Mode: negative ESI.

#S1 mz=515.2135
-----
mz 59.0138 intens 15 (C2H3O2-)
mz 71.0138 intens 25 (C3H3O2-)
mz 80.0268 intens 12 (C5H4O-•)
mz 85.0295 intens 33 (C4H5O2-)
mz 87.0087 intens 10 (C3H3O3-)
mz 95.0139 intens 6 (C5H3O2-)
mz 99.0451 intens 9 (C5H7O2-)
mz 113.0245 intens 40 (C5H5O3-)
mz 189.1286 intens 30 (C13H17O-)
mz 207.1389 intens 21 (C13H19O2-)
mz 233.1180 intens 13 (C14H17O3-)
mz 249.0612 intens 10
mz 251.1287 intens 17 (C14H19O4-)
mz 263.0772 intens 15 (C10H15O8-)
mz 281.0877 intens 47 (C10H17O9-)
mz 325.1658 intens 11 (C17H25O6- loss of C7H10O6)
mz 483.1894 intens 11 (C23H31O11- loss of CH4O)
mz 515.2131 intens 100 (C24H35O12- (precursor))
-----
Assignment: Composition C24H35O12-; not identified further. Energy setting: 27.5.

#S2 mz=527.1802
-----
mz 71.0139 intens 7 (C3H3O2-)
mz 78.9860 intens 4 (CH3O2S-)
mz 79.9574 intens 11
mz 80.9652 intens 57 (HO3S-)
mz 85.0297 intens 3 (C4H5O2-)
mz 94.9809 intens 13 (CH3O3S-)
mz 96.9601 intens 9 (HO4S-)
mz 106.9807 intens 3 (C2H3O3S-)
mz 122.9757 intens 3 (C2H3O4S-)
mz 125.0243 intens 3 (C6H5O3-)
mz 134.9759 intens 4 (C3H3O4S-)
mz 148.9914 intens 5 (C4H5O4S-)
mz 152.9864 intens 5 (C3H5O5S-)
mz 164.9864 intens 11 (C4H5O5S-)
mz 206.9970 intens 3 (C6H7O6S-)
mz 225.0074 intens 16 (C6H9O7S-)
mz 299.0452 intens 3 (C9H15O9S-)
mz 527.1807 intens 100 (C21H35O13S- (precursor))
-----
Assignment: Likely formula C21H36O13S ([M-H]-, ion C21H35O13S-). Energy setting: 27.5.

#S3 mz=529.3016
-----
mz 59.0138 intens 17 (C2H3O2-)
mz 61.9883 intens 5
mz 71.0138 intens 19 (C3H3O2-)
mz 72.9931 intens 6 (C2HO3-)
mz 75.0087 intens 22 (C2H3O3-)
mz 85.0295 intens 22 (C4H5O2-)
mz 87.0087 intens 9 (C3H3O3-)
mz 89.0243 intens 4 (C3H5O3-)
mz 95.0138 intens 4 (C5H3O2-)
mz 99.0088 intens 12 (C4H3O3-)
mz 113.0245 intens 27 (C5H5O3-)
mz 152.9960 intens 4
mz 175.0251 intens 5 (C6H7O6-)
mz 191.0559 intens 6 (C7H11O6-)
mz 249.0616 intens 23 (C9H13O8-)
mz 279.2328 intens 98 (C18H31O2-)
mz 280.2365 intens 6
mz 529.3017 intens 100 (C27H45O10- (precursor))
-----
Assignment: Composition C27H45O10-; not identified further. Likely class: Fatty Acyls. Energy setting: 27.5.

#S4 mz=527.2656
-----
mz 59.0137 intens 28 (C2H3O2-)
mz 61.9883 intens 24
mz 71.0139 intens 15 (C3H3O2-)
mz 83.0503 intens 39 (C5H7O-)
mz 102.9861 intens 14
mz 134.0372 intens 20 (C8H6O2-•)
mz 135.0450 intens 16 (C8H7O2-)
mz 149.0607 intens 72 (C9H9O2-)
mz 159.0450 intens 20 (C10H7O2-)
mz 161.0604 intens 15 (C10H9O2-)
mz 171.0814 intens 15 (C12H11O-)
mz 174.0685 intens 63 (C11H10O2-•)
mz 177.0921 intens 16 (C11H13O2-)
mz 189.0922 intens 59 (C12H13O2-)
mz 263.1288 intens 100 (C15H19O4-)
mz 467.2633 intens 17
mz 512.2417 intens 76 (C29H36O8-•)
mz 527.2665 intens 38 (C30H39O8- (precursor))
-----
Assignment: Composition C30H39O8-; not identified further. Energy setting: 27.5.

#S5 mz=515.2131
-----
mz 57.0344 intens 7 (C3H5O-)
mz 59.0138 intens 91 (C2H3O2-)
mz 71.0138 intens 32 (C3H3O2-)
mz 85.0295 intens 40 (C4H5O2-)
mz 87.0089 intens 14 (C3H3O3-)
mz 95.0139 intens 7 (C5H3O2-)
mz 96.9602 intens 8
mz 113.0246 intens 54 (C5H5O3-)
mz 135.0124 intens 42
mz 149.0453 intens 11 (C5H9O5-)
mz 189.1283 intens 19 (C13H17O-)
mz 207.1389 intens 15 (C13H19O2-)
mz 249.0616 intens 9 (C9H13O8-)
mz 251.1289 intens 29 (C14H19O4-)
mz 281.0878 intens 56 (C10H17O9-)
mz 383.1706 intens 11
mz 483.1875 intens 12 (C23H31O11- loss of CH4O)
mz 515.2135 intens 100 (C24H35O12- (precursor))
-----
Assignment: Composition C24H35O12-; not identified further. Energy setting: 27.5.

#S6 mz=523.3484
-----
mz 55.0187 intens 3 (C3H3O-)
mz 57.0344 intens 4 (C3H5O-)
mz 59.0138 intens 27 (C2H3O2-)
mz 71.0138 intens 34 (C3H3O2-)
mz 73.0294 intens 8 (C3H5O2-)
mz 83.0139 intens 4 (C4H3O2-)
mz 85.0295 intens 14 (C4H5O2-)
mz 89.0244 intens 13 (C3H5O3-)
mz 95.0139 intens 3 (C5H3O2-)
mz 99.0088 intens 3 (C4H3O3-)
mz 101.0244 intens 21 (C4H5O3-)
mz 111.0087 intens 2 (C5H3O3-)
mz 113.0245 intens 13 (C5H5O3-)
mz 119.0350 intens 4 (C4H7O4-)
mz 159.0298 intens 2 (C6H7O5-)
mz 161.0454 intens 6 (C6H9O5-)
mz 361.2957 intens 22
mz 523.3485 intens 100 (C26H51O10- (precursor))
-----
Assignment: Likely formula C26H52O10 ([M-H]-, ion C26H51O10-). Likely class: Fatty Acyls. Energy setting: 27.5.

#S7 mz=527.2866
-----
mz 57.0345 intens 4 (C3H5O-)
mz 59.0138 intens 20 (C2H3O2-)
mz 71.0138 intens 26 (C3H3O2-)
mz 72.9931 intens 7 (C2HO3-)
mz 75.0087 intens 20 (C2H3O3-)
mz 80.9652 intens 10
mz 85.0295 intens 29 (C4H5O2-)
mz 87.0087 intens 11 (C3H3O3-)
mz 89.0244 intens 8 (C3H5O3-)
mz 95.0141 intens 7 (C5H3O2-)
mz 99.0089 intens 12 (C4H3O3-)
mz 113.0245 intens 42 (C5H5O3-)
mz 117.0197 intens 4 (C4H5O4-)
mz 175.0243 intens 7
mz 249.0618 intens 10 (C9H13O8-)
mz 267.0718 intens 10
mz 277.2173 intens 73 (C18H29O2-)
mz 527.2880 intens 100 (C27H43O10- (precursor))
-----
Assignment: Likely formula C27H44O10 ([M-H]-, ion C27H43O10-). Energy setting: 27.5.
Chance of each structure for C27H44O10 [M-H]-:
  0.15 CCC=CCC=CCC=CCCCCCCCC(=O)OCC(O)COC1OC(C(=O)O)C(O)C(O)C1O (in silico)
  0.03 CCC=CCC=CCC=CCCCCCCCC(=O)OCC(CO)OC1OC(C(=O)O)C(O)C(O)C1O (in silico)
  0.82 other

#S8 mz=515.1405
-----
mz 85.0295 intens 9 (C4H5O2-)
mz 87.0088 intens 3
mz 93.0346 intens 7 (C6H5O-)
mz 133.0297 intens 8 (C8H5O2-)
mz 135.0453 intens 5 (C8H7O2-)
mz 160.0166 intens 3
mz 161.0245 intens 47 (C9H5O3-)
mz 179.0350 intens 6 (C9H7O4-)
mz 191.0561 intens 100 (C7H11O6-)
mz 192.0597 intens 3
mz 323.0770 intens 45
mz 324.0792 intens 3
mz 341.0871 intens 2
mz 353.0883 intens 3
mz 515.1405 intens 24 (C22H27O14- (precursor))
-----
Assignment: Composition C22H27O14-; not identified further. Energy setting: 27.5.

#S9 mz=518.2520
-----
mz 78.9590 intens 68 (O3P-)
mz 96.9696 intens 5 (H2O4P-)
mz 152.9958 intens 100 (C3H6O5P-)
mz 171.0063 intens 3
mz 277.2169 intens 2
mz 431.2198 intens 36
mz 432.2232 intens 3
mz 518.2506 intens 4 (C24H41NO9P- (precursor))
-----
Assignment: [M-H]- of LPS 18:3, C24H42NO9P. Energy setting: 27.5.

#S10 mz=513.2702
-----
mz 59.0138 intens 100 (C2H3O2-)
mz 71.0138 intens 17 (C3H3O2-)
mz 73.0295 intens 19 (C3H5O2-)
mz 83.0139 intens 5 (C4H3O2-)
mz 85.0295 intens 4
mz 89.0244 intens 5 (C3H5O3-)
mz 101.0244 intens 15 (C4H5O3-)
mz 113.0244 intens 7 (C5H5O3-)
mz 116.9286 intens 5
mz 161.0455 intens 2
mz 291.1966 intens 14 (C18H27O3-)
mz 453.2495 intens 3
mz 471.2596 intens 5
mz 495.2604 intens 6 (C26H39O9- loss of H2O)
mz 513.2700 intens 88 (C26H41O10- (precursor))
-----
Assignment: Likely formula C26H42O10 ([M-H]-, ion C26H41O10-). Energy setting: 27.5.

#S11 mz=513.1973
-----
mz 59.0138 intens 18 (C2H3O2-)
mz 71.0138 intens 13 (C3H3O2-)
mz 73.0294 intens 14 (C3H5O2-)
mz 87.0086 intens 3
mz 89.0244 intens 23 (C3H5O3-)
mz 101.0245 intens 6 (C4H5O3-)
mz 103.0402 intens 5 (C4H7O3-)
mz 113.0246 intens 3
mz 149.0455 intens 100 (C5H9O5-)
mz 161.1336 intens 24 (C12H17-)
mz 187.1125 intens 6 (C13H15O-)
mz 205.1232 intens 29 (C13H17O2-)
mz 249.1128 intens 16
mz 291.1961 intens 3
mz 363.1458 intens 3
mz 381.1547 intens 23
mz 471.2588 intens 4
mz 513.1970 intens 26 (C24H33O12- (precursor))
-----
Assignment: Likely formula C24H34O12 ([M-H]-, ion C24H33O12-). Energy setting: 27.5.

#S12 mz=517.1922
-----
mz 59.0138 intens 100 (C2H3O2-)
mz 71.0138 intens 43 (C3H3O2-)
mz 74.9910 intens 24
mz 75.0087 intens 12 (C2H3O3-)
mz 85.0295 intens 44 (C4H5O2-)
mz 87.0088 intens 16 (C3H3O3-)
mz 89.0244 intens 12 (C3H5O3-)
mz 96.9601 intens 12
mz 113.0245 intens 59 (C5H5O3-)
mz 116.9288 intens 13
mz 136.9913 intens 20
mz 161.1336 intens 31 (C12H17-)
mz 249.0616 intens 15 (C9H13O8-)
mz 253.1447 intens 14 (C14H21O4-)
mz 263.0775 intens 11 (C10H15O8-)
mz 267.0722 intens 35 (C9H15O9-)
mz 281.0876 intens 34
mz 517.1940 intens 55 (C23H33O13- (precursor))
-----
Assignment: Composition C23H33O13-; not identified further. Energy setting: 27.5.

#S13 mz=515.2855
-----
mz 59.0138 intens 35 (C2H3O2-)
mz 71.0138 intens 14 (C3H3O2-)
mz 73.0295 intens 7 (C3H5O2-)
mz 85.0294 intens 8 (C4H5O2-)
mz 87.0087 intens 7 (C3H3O3-)
mz 93.0346 intens 9 (C6H5O-)
mz 101.0244 intens 8 (C4H5O3-)
mz 113.0245 intens 4 (C5H5O3-)
mz 171.1028 intens 5 (C9H15O3-)
mz 173.0454 intens 7 (C7H9O5-)
mz 191.0560 intens 29 (C7H11O6-)
mz 201.1130 intens 29 (C10H17O4-)
mz 275.2012 intens 5
mz 293.2120 intens 8
mz 311.2225 intens 17
mz 455.2649 intens 16
mz 473.2754 intens 24
mz 515.2859 intens 100 (C26H43O10- (precursor))
-----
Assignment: Composition C26H43O10-; not identified further. Energy setting: 27.5.

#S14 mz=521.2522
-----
mz 57.0344 intens 3
mz 59.0136 intens 4 (C2H3O2-)
mz 61.9883 intens 10
mz 78.9590 intens 28 (O3P-)
mz 113.0973 intens 20 (C7H13O-)
mz 139.1130 intens 3
mz 152.9958 intens 47 (C3H6O5P-)
mz 167.1073 intens 3
mz 171.0062 intens 3
mz 171.1021 intens 5
mz 195.1375 intens 3
mz 227.0325 intens 6 (C6H12O7P-)
mz 249.2217 intens 3
mz 275.2018 intens 6 (C18H27O2-)
mz 293.2122 intens 100 (C18H29O3-)
mz 294.2149 intens 9
mz 317.2117 intens 15
mz 521.2518 intens 83 (C24H42O10P- (precursor))
-----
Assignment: Composition C24H42O10P-; not identified further. Likely class: Glycerophospholipids. Energy setting: 27.5.

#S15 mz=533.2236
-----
mz 57.0345 intens 4 (C3H5O-)
mz 59.0138 intens 51 (C2H3O2-)
mz 71.0138 intens 15 (C3H3O2-)
mz 85.0295 intens 19 (C4H5O2-)
mz 87.0088 intens 7 (C3H3O3-)
mz 95.0138 intens 4 (C5H3O2-)
mz 99.0451 intens 5 (C5H7O2-)
mz 113.0245 intens 24 (C5H5O3-)
mz 189.1287 intens 4 (C13H17O-)
mz 207.1389 intens 11 (C13H19O2-)
mz 209.1182 intens 10 (C12H17O3-)
mz 249.0616 intens 4 (C9H13O8-)
mz 263.0768 intens 6
mz 269.1393 intens 8 (C14H21O5-)
mz 281.0877 intens 20 (C10H17O9-)
mz 343.1758 intens 8
mz 501.1979 intens 8 (C23H33O12- loss of CH4O)
mz 533.2236 intens 100 (C24H37O13- (precursor))
-----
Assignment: Likely formula C24H38O13 ([M-H]-, ion C24H37O13-). Energy setting: 27.5.

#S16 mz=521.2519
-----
mz 59.0139 intens 12 (C2H3O2-)
mz 61.9884 intens 7
mz 71.0138 intens 7 (C3H3O2-)
mz 78.9590 intens 26 (O3P-)
mz 101.0241 intens 4 (C4H5O3-)
mz 113.0240 intens 4 (C5H5O3-)
mz 152.9959 intens 37 (C3H6O5P-)
mz 171.0055 intens 4
mz 183.1385 intens 4
mz 195.1390 intens 9 (C12H19O2-)
mz 223.1333 intens 4
mz 227.0328 intens 5 (C6H12O7P-)
mz 275.2013 intens 9
mz 293.2122 intens 55 (C18H29O3-)
mz 299.2016 intens 33
mz 461.2540 intens 26
mz 479.2655 intens 7
mz 521.2560 intens 100 (C24H42O10P- (precursor))
-----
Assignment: Composition C24H42O10P-; not identified further. Likely class: Glycerophospholipids. Energy setting: 27.5.

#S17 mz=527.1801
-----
mz 59.0138 intens 3 (C2H3O2-)
mz 71.0138 intens 7 (C3H3O2-)
mz 78.9859 intens 5 (CH3O2S-)
mz 79.9574 intens 10
mz 80.9652 intens 54 (HO3S-)
mz 87.0088 intens 2 (C3H3O3-)
mz 94.9809 intens 12 (CH3O3S-)
mz 96.9600 intens 10 (HO4S-)
mz 106.9810 intens 3 (C2H3O3S-)
mz 122.9757 intens 3 (C2H3O4S-)
mz 134.9758 intens 4 (C3H3O4S-)
mz 148.9915 intens 5 (C4H5O4S-)
mz 152.9863 intens 5 (C3H5O5S-)
mz 164.9863 intens 11 (C4H5O5S-)
mz 209.1186 intens 3 (C12H17O3-)
mz 225.0073 intens 15 (C6H9O7S-)
mz 299.0439 intens 4
mz 527.1804 intens 100 (C21H35O13S- (precursor))
-----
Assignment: Likely formula C21H36O13S ([M-H]-, ion C21H35O13S-). Energy setting: 27.5.

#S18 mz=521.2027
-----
mz 59.0138 intens 100 (C2H3O2-)
mz 71.0138 intens 63 (C3H3O2-)
mz 85.0295 intens 10 (C4H5O2-)
mz 89.0245 intens 87 (C3H5O3-)
mz 101.0244 intens 38 (C4H5O3-)
mz 113.0245 intens 27 (C5H5O3-)
mz 119.0350 intens 42 (C4H7O4-)
mz 143.0350 intens 7 (C6H7O4-)
mz 160.0535 intens 7
mz 161.0454 intens 7
mz 179.0559 intens 18
mz 189.0549 intens 6
mz 190.0638 intens 9
mz 205.0863 intens 8
mz 311.1271 intens 6
mz 329.1397 intens 5
mz 341.1391 intens 29
mz 521.2050 intens 5 (C26H33O11- (precursor))
-----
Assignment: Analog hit: 2-(4-Methoxyphenyl)ethyl 6-O-alpha-L-arabinopyranosyl-beta-D-glucopyranoside | COc1ccc(CCOC2OC(COC3OCC(O)C(O)C3O)C(O)C(O)C2O)cc1 | [M-H]- | delta +76.0313 | +C6H4. That gives C26H34O11 ([M-H]-). Treat the relationship as a lead only. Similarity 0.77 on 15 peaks. Energy setting: 27.5.

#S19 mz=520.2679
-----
mz 78.9590 intens 65 (O3P-)
mz 96.9696 intens 5 (H2O4P-)
mz 152.9958 intens 100 (C3H6O5P-)
mz 171.0064 intens 2
mz 433.2356 intens 43
mz 434.2386 intens 4
mz 520.2666 intens 4 (C24H43NO9P- (precursor))
-----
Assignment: Likely formula C24H44NO9P ([M-H]-, ion C24H43NO9P-). Energy setting: 27.5.

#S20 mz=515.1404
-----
mz 85.0294 intens 9 (C4H5O2-)
mz 87.0087 intens 2
mz 93.0346 intens 6 (C6H5O-)
mz 127.0399 intens 3
mz 133.0295 intens 8 (C8H5O2-)
mz 135.0453 intens 6 (C8H7O2-)
mz 160.0162 intens 3
mz 161.0244 intens 46 (C9H5O3-)
mz 162.0275 intens 2
mz 173.0457 intens 4
mz 179.0350 intens 5 (C9H7O4-)
mz 191.0561 intens 100 (C7H11O6-)
mz 192.0597 intens 3
mz 323.0770 intens 44
mz 324.0800 intens 2
mz 341.0880 intens 3
mz 353.0879 intens 3
mz 515.1401 intens 23 (C22H27O14- (precursor))
-----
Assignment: Composition C22H27O14-; not identified further. Energy setting: 27.5.

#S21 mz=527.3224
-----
mz 59.0138 intens 100 (C2H3O2-)
mz 61.9882 intens 5
mz 71.0138 intens 7 (C3H3O2-)
mz 73.0295 intens 3 (C3H5O2-)
mz 85.0296 intens 5 (C4H5O2-)
mz 93.0345 intens 2
mz 101.0243 intens 4 (C4H5O3-)
mz 113.0245 intens 4 (C5H5O3-)
mz 149.0611 intens 3
mz 161.0458 intens 5 (C6H9O5-)
mz 191.0559 intens 7
mz 209.1181 intens 3
mz 225.1134 intens 3
mz 263.1287 intens 2
mz 467.3019 intens 6 (C26H43O7- loss of C2H4O2)
mz 483.2785 intens 6
mz 509.2551 intens 4
mz 512.2422 intens 3
-----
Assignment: Level 3: related to the [M+HCOO]- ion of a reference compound, CC1(O)CC23CCC4C(C)(C)C(OC5OC(CO)C(O)C(O)C5O)CCC4(C)C2CCC1C3, with +CH2 (+14.0157 Da). Likely C27H46O7, observed as [M+HCOO]-. The formula is firmer than the structure. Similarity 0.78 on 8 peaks. Energy setting: 27.5.

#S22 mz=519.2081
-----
mz 57.0344 intens 3 (C3H5O-)
mz 59.0138 intens 26 (C2H3O2-)
mz 71.0138 intens 21 (C3H3O2-)
mz 72.9932 intens 4 (C2HO3-)
mz 75.0087 intens 11 (C2H3O3-)
mz 85.0295 intens 20 (C4H5O2-)
mz 87.0088 intens 9 (C3H3O3-)
mz 89.0245 intens 6 (C3H5O3-)
mz 95.0139 intens 4 (C5H3O2-)
mz 99.0089 intens 7 (C4H3O3-)
mz 113.0245 intens 29 (C5H5O3-)
mz 207.1391 intens 3 (C13H19O2-)
mz 209.1178 intens 3
mz 249.0614 intens 6 (C9H13O8-)
mz 267.0721 intens 41 (C9H15O9-)
mz 343.1759 intens 4
mz 501.1988 intens 5 (C23H33O12- loss of H2O)
mz 519.2078 intens 100 (C23H35O13- (precursor))
-----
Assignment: Likely formula C23H36O13 ([M-H]-, ion C23H35O13-). Energy setting: 27.5.

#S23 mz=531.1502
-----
mz 59.0138 intens 5 (C2H3O2-)
mz 71.0140 intens 3
mz 85.0295 intens 8 (C4H5O2-)
mz 87.0088 intens 5 (C3H3O3-)
mz 93.0346 intens 22 (C6H5O-)
mz 102.9860 intens 6
mz 111.0452 intens 4
mz 132.0215 intens 3
mz 133.0295 intens 11 (C8H5O2-)
mz 135.0452 intens 5 (C8H7O2-)
mz 160.0166 intens 8
mz 161.0245 intens 13 (C9H5O3-)
mz 173.0454 intens 17 (C7H9O5-)
mz 177.0192 intens 5 (C9H5O4-)
mz 191.0560 intens 100 (C7H11O6-)
mz 339.0869 intens 22
mz 351.0718 intens 9
mz 531.1473 intens 5 (C26H27O12- (precursor))
-----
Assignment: Composition C26H27O12-; not identified further. Likely class: Organooxygen compounds. Energy setting: 27.5.

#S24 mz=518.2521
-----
mz 78.9590 intens 72 (O3P-)
mz 96.9696 intens 6 (H2O4P-)
mz 152.9958 intens 100 (C3H6O5P-)
mz 171.0064 intens 3
mz 431.2201 intens 38
mz 432.2228 intens 3
mz 518.2525 intens 3 (C24H41NO9P- (precursor))
-----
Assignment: [M-H]- of LPS 18:3, C24H42NO9P. Energy setting: 27.5.

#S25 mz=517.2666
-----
mz 59.0138 intens 100 (C2H3O2-)
mz 61.9881 intens 4
mz 71.0139 intens 17 (C3H3O2-)
mz 73.0295 intens 11 (C3H5O2-)
mz 83.0139 intens 4
mz 85.0294 intens 5 (C4H5O2-)
mz 89.0244 intens 6 (C3H5O3-)
mz 101.0244 intens 16 (C4H5O3-)
mz 113.0245 intens 7 (C5H5O3-)
mz 120.9964 intens 5
mz 121.0294 intens 8 (C7H5O2-)
mz 161.0457 intens 5 (C6H9O5-)
mz 173.0455 intens 4
mz 253.1808 intens 18 (C15H25O3-)
mz 397.2218 intens 12
mz 401.0875 intens 6
mz 415.2343 intens 13 (C21H35O8- loss of C4H6O3)
mz 457.2432 intens 19
-----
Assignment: Composition C25H41O11-; not identified further. Energy setting: 27.5.

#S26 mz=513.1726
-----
mz 59.0138 intens 54 (C2H3O2-)
mz 71.0138 intens 36 (C3H3O2-)
mz 85.0294 intens 10 (C4H5O2-)
mz 87.0087 intens 12 (C3H3O3-)
mz 89.0245 intens 29 (C3H5O3-)
mz 96.9601 intens 9
mz 101.0244 intens 27 (C4H5O3-)
mz 113.0244 intens 14 (C5H5O3-)
mz 119.0348 intens 15 (C4H7O4-)
mz 122.0612 intens 18 (C7H8NO-)
mz 202.1235 intens 11 (C13H16NO-)
mz 229.0984 intens 13 (C13H13N2O2-)
mz 231.1134 intens 40
mz 246.1133 intens 14
mz 271.1087 intens 52 (C15H15N2O3-)
mz 451.1718 intens 45
mz 469.1818 intens 9
mz 513.1719 intens 100 (C22H29N2O12- (precursor))
-----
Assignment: Composition C22H29N2O12-; not identified further. Energy setting: 27.5.

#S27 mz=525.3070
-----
mz 59.0138 intens 100 (C2H3O2-)
mz 61.9883 intens 3
mz 71.0138 intens 9 (C3H3O2-)
mz 85.0295 intens 4
mz 89.0244 intens 3
mz 101.0245 intens 5 (C4H5O3-)
mz 102.9859 intens 5
mz 112.9858 intens 2
mz 113.0246 intens 5 (C5H5O3-)
mz 161.0456 intens 3
mz 281.1214 intens 3
mz 483.2982 intens 3
-----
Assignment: Likely formula C28H46O9 ([M-H]-, ion C28H45O9-). Energy setting: 27.5.

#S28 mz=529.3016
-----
mz 59.0138 intens 14 (C2H3O2-)
mz 71.0138 intens 7 (C3H3O2-)
mz 89.0243 intens 8 (C3H5O3-)
mz 101.0245 intens 10 (C4H5O3-)
mz 113.0242 intens 4
mz 119.0348 intens 2
mz 161.0455 intens 3
mz 191.0559 intens 6 (C7H11O6-)
mz 195.1387 intens 2
mz 231.2114 intens 2
mz 235.1702 intens 39 (C15H23O2-)
mz 253.0927 intens 39 (C9H17O8-)
mz 263.1286 intens 4
mz 275.2015 intens 51 (C18H27O2-)
mz 276.2047 intens 3
mz 293.2122 intens 100 (C18H29O3-)
mz 294.2157 intens 6
-----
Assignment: Composition C27H45O10-; not identified further. Energy setting: 27.5.

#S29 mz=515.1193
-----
mz 59.0138 intens 22 (C2H3O2- acetate or sugar cross-ring ion)
mz 71.0138 intens 4 (C3H3O2-)
mz 85.0296 intens 7 (C4H5O2-)
mz 87.0086 intens 3 (C3H3O3-)
mz 89.0245 intens 2
mz 93.0347 intens 9 (C6H5O-)
mz 96.9601 intens 7
mz 113.0245 intens 4
mz 134.0376 intens 4
mz 135.0453 intens 56 (C8H7O2- (piece *C=Cc1ccc(O)c(O)c1))
mz 137.0245 intens 5
mz 161.0246 intens 6 (C9H5O3- (piece *C(=O)C=Cc1ccc(O)c(O)c1))
mz 166.0636 intens 5
mz 173.0454 intens 5 (C7H9O5-)
mz 179.0350 intens 50 (C9H7O4- caffeate)
mz 191.0561 intens 100 (C7H11O6- quinate)
mz 353.0877 intens 66
mz 354.0908 intens 5
-----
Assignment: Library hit: Isochlorogenic acid A; C25H24O12; [M-H]-; O=C(C=Cc1ccc(O)c(O)c1)OC1CC(O)(C(=O)O)CC(OC(=O)C=Cc2ccc(O)c(O)c2)C1O. Compound class: Organic oxygen compounds > Organooxygen compounds. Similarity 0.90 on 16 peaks. Energy setting: 27.5.

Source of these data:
Source given for the study: Helianthus annuus
Instrument: Q Exactive
Dataset: Reference metabolome of Helianthus annuus, several tissues, redundant spectra removed
